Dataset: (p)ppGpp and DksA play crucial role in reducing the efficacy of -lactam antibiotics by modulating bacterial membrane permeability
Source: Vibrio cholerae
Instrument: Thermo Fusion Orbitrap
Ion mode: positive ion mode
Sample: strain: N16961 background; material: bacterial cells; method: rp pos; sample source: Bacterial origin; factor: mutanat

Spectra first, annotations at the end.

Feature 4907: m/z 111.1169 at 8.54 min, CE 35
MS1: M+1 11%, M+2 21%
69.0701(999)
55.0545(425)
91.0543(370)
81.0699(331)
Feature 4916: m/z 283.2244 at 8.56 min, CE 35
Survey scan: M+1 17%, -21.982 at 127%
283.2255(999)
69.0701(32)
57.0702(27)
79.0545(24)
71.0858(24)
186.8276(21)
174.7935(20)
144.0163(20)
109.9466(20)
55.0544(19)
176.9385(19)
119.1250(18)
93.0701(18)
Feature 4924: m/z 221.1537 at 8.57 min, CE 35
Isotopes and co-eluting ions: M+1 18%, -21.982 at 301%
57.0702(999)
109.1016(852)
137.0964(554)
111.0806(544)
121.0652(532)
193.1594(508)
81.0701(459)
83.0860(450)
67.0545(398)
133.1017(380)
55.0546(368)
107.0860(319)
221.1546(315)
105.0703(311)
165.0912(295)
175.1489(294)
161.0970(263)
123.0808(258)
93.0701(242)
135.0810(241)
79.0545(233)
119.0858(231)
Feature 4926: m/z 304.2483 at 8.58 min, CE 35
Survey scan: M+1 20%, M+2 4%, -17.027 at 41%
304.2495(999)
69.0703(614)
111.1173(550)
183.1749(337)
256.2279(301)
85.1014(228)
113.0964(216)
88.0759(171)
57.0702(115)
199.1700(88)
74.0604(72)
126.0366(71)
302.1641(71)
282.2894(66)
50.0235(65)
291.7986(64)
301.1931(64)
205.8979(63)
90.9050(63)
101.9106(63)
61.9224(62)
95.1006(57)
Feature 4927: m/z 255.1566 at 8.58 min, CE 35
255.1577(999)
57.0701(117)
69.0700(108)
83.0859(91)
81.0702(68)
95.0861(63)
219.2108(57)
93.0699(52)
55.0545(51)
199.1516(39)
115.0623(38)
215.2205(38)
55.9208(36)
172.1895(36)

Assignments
4907 (111.1169): Composition C8H15+; not identified further.
Peaks: 81.0699 = C6H9+ loss of C2H6; 69.0701 = C5H9+ loss of C3H6; 55.0545 = C4H7+ loss of C4H8
4916 (283.2244): Likely formula C15H32O3 ([M+Na]+, ion C15H32NaO3+). Another ion of the same compound would help confirm this. Confidence 0.90.
Peaks: 283.2255 = C15H32NaO3+ precursor; 93.0701 = C7H9+; 79.0545 = C6H7+; 71.0858 = C5H11+; 69.0701 = C5H9+; 57.0702 = C4H9+; 55.0544 = C4H7+
4924 (221.1537): Composition C14H21O2+; not identified further. Confidence 1.00.
Peaks: 221.1546 = C14H21O2+ precursor; 193.1594 = C13H21O+ loss of CO; 175.1489 = C13H19+ loss of CH2O2; 165.0912 = C10H13O2+ loss of C4H8; 161.0970 = C11H13O+ loss of C3H8O; 137.0964 = C9H13O+ loss of C5H8O; 135.0810 = C9H11O+ loss of C5H10O; 133.1017 = C10H13+ loss of C4H8O2; 123.0808 = C8H11O+ loss of C6H10O; 121.0652 = C8H9O+; 119.0858 = C9H11+; 111.0806 = C7H11O+; 109.1016 = C8H13+; 107.0860 = C8H11+; 105.0703 = C8H9+; 93.0701 = C7H9+; 83.0860 = C6H11+; 81.0701 = C6H9+; 79.0545 = C6H7+; 67.0545 = C5H7+; 57.0702 = C4H9+; 55.0546 = C4H7+
4926 (304.2483): Composition C16H34NO4+; not identified further.
Peaks: 304.2495 = C16H34NO4+ precursor; 256.2279 = C15H30NO2+ loss of CH4O2; 199.1700 = C12H23O2+; 183.1749 = C12H23O+; 113.0964 = C7H13O+; 111.1173 = C8H15+; 85.1014 = C6H13+; 69.0703 = C5H9+; 57.0702 = C4H9+
4927 (255.1566): Composition C12H24NaO4+; not identified further. Another ion of the same compound would help confirm this. Confidence 0.96.
Peaks: 255.1577 = C12H24NaO4+ precursor; 95.0861 = C7H11+; 93.0699 = C7H9+; 83.0859 = C6H11+; 81.0702 = C6H9+; 69.0700 = C5H9+; 57.0701 = C4H9+; 55.0545 = C4H7+
